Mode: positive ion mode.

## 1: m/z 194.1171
+++ [> 50 %]: 194.1172 [C11H16NO2+ precursor]
++ [15–50 %]: 135.0438 [C8H7O2+ (C3H9N lost)]
+ [≤ 15 %]: 106.0649 [C7H8N+ (C4H8O2 lost)]	107.0491 [C7H7O+ (C4H9NO lost)]	148.1118 [C10H14N+ (CH2O2 lost)]	166.1226 [C10H16NO+ (CO lost)]	176.1059 [C11H14NO+ (H2O lost)]
Call: Ion formula C11H16NO2+; adduct and structure open. (p = 1.00). Retention 179 s.
Possible structures (probability): 0.14 isoproterenol, CC(C)NCC(O)c1ccc(O)c(O)c1 as [M+H-H2O]+; 0.06 2-phenyl-2-(propan-2-ylamino)acetic acid, CC(C)NC(C(=O)O)c1ccccc1 as [M+H]+; 0.05 (4-carboxyphenyl)methyl-trimethylazanium, C[N+](C)(C)Cc1ccc(C(=O)O)cc1 as [M]+; 0.04 2-phenyl-2-(propylamino)acetic acid, CCCNC(C(=O)O)c1ccccc1 as [M+H]+; 0.71 not listed

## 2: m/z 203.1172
+++ [> 50 %]: 203.1174 [C12H15N2O+ precursor]
+ [≤ 15 %]: 80.0495 [C5H6N+]	91.0540 [C7H7+]	94.0648 [C6H8N+]	96.0443 [C5H6NO+]	108.0806 [C7H10N+ (C5H5NO lost)]	118.0650 [C8H8N+ (C4H7NO lost)]	120.0805 [C8H10N+ (C4H5NO lost)]	122.0599 [C7H8NO+ (C5H7N lost)]	125.0706 [C6H9N2O+ (C6H6 lost)]	132.0807 [C9H10N+ (C3H5NO lost)]	134.0960 [C9H12N+ (C3H3NO lost)]	136.0754 [C8H10NO+ (C4H5N lost)]	144.0808 [C10H10N+ (C2H5NO lost)]	147.0910 [C9H11N2+ (C3H4O lost)]	158.0962 [C11H12N+ (CH3NO lost)]	160.1119 [C11H14N+ (HNCO lost)]	161.0709 [C9H9N2O+ (C3H6 lost)]	161.1071 [C10H13N2+ (C2H2O lost)]	162.0909 [C10H12NO+ (C2H3N lost)]	175.0865 [C10H11N2O+ (C2H4 lost)]	175.1229 [C11H15N2+ (CO lost)]	176.1059 [C11H14NO+ (HCN lost)]	185.0708	185.1071 [C12H13N2+ (H2O lost)]	186.0547	186.0906 [C12H12NO+ (NH3 lost)]	188.0944
Call: Ion formula C12H15N2O+; adduct and structure open. (p = 0.98). Retention 181 s.

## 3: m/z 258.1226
+++ [> 50 %]: 258.1237 [C14H16N3O2+ precursor]
++ [15–50 %]: 213.1018 [C13H13N2O+ (CH3NO lost)]
+ [≤ 15 %]: 201.1018 [C12H13N2O+ (C2H3NO lost)]	241.0971 [C14H13N2O2+ (NH3 lost)]
Call: Ion formula C14H16N3O2+; adduct and structure open. (p = 0.99). Retention 182 s.

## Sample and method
Sample origin: Homo sapiens
MS platform: Q Exactive
Clinical group: no disease reported
Material: tooth powder
Extract: methanol-water (1:1)
Method: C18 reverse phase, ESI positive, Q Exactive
Study: phase2 1000 teeth
Tags: Teeth, Stains
MassIVE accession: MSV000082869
